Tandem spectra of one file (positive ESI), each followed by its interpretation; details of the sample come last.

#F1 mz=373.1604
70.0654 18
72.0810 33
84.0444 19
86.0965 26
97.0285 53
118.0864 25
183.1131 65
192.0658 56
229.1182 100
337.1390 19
Ion formula probably C16H25N2O8+. (p = 0.80). RT 33 s.
Assigned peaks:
  337.1390 C16H21N2O6+ (2 H2O lost)
  229.1182 C10H17N2O4+
  192.0658 C10H10NO3+
  183.1131 C9H15N2O2+
  118.0864 C5H12NO2+
  97.0285 C5H5O2+
  86.0965 C5H12N+
  84.0444 C4H6NO+
  72.0810 C4H10N+
  70.0654 C4H8N+

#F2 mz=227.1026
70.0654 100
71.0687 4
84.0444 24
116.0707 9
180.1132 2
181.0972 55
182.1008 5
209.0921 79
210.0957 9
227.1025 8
Ion formula C10H15N2O4+; adduct and structure open. Likely class: Carboxylic acids and derivatives. (p = 1.00). RT 35 s.
Assigned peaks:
  227.1025 precursor
  209.0921 C10H13N2O3+ (H2O lost)
  181.0972 C9H13N2O2+ (CH2O2 lost)
  116.0707 C5H10NO2+
  84.0444 C4H6NO+
  70.0654 C4H8N+

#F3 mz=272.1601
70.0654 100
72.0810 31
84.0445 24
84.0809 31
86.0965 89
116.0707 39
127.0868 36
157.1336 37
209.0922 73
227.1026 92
Ion C12H22N3O4+, likely [M+H]+ of C12H21N3O4; structure open. (p = 0.83). RT 33 s.
Assigned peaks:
  227.1026 C10H15N2O4+ (C2H7N lost)
  209.0922 C10H13N2O3+ (C2H9NO lost)
  157.1336 C8H17N2O+
  127.0868 C6H11N2O+
  116.0707 C5H10NO2+
  86.0965 C5H12N+
  84.0809 C5H10N+
  84.0445 C4H6NO+
  72.0810 C4H10N+
  70.0654 C4H8N+

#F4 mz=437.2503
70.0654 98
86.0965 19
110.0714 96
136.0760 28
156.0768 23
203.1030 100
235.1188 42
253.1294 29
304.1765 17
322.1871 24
Ion C20H33N6O5+, likely [M+H]+ of C20H32N6O5; structure open. Likely class: Polypeptides. (p = 1.00). RT 33 s.
Assigned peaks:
  322.1871 C15H24N5O3+
  304.1765 C15H22N5O2+
  253.1294 C11H17N4O3+
  235.1188 C11H15N4O2+
  203.1030 C8H15N2O4+
  156.0768 C6H10N3O2+
  136.0760 C8H10NO+
  110.0714 C5H8N3+
  86.0965 C5H12N+
  70.0654 C4H8N+

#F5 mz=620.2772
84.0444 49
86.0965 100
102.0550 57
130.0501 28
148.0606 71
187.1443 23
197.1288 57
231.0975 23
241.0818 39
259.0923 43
Ion C25H42N5O13+, likely [M+H]+ of C25H41N5O13; structure open. Likely class: Polypeptides. (p = 0.99). RT 36 s.
Ranked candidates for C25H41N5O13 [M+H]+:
  CC(C)CC(N)C(=O)NC(C(=O)NC(CCC(=O)O)C(=O)NC(CCC(=O)O)C(=O)NC(CCC(=O)O)C(=O)O)C(C)O (in silico), p=0.09
  CCC(C)C(N)C(=O)NC(C(=O)NC(CCC(=O)O)C(=O)NC(CCC(=O)O)C(=O)NC(CCC(=O)O)C(=O)O)C(C)O (in silico), p=0.04
  something else, p=0.87
Assigned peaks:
  259.0923 C10H15N2O6+
  241.0818 C10H13N2O5+
  231.0975 C9H15N2O5+
  197.1288 C10H17N2O2+
  187.1443 C9H19N2O2+
  148.0606 C5H10NO4+
  130.0501 C5H8NO3+
  102.0550 C4H8NO2+
  86.0965 C5H12N+
  84.0444 C4H6NO+

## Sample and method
Organism: Lactobacillus plantarum
Mass spectrometer: Q Exactive
Preparation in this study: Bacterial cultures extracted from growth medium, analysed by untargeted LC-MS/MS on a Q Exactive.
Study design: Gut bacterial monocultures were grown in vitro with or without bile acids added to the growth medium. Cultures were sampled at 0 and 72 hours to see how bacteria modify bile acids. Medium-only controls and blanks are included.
Strain: G000203855 | Lactiplantibacillus plantarum ATCC BAA 793
Treatment: bile acids added
Time: 72 h
Material: bacterial culture
Study: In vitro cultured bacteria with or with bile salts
Keywords: Bile acids, Mono-culture
Accession: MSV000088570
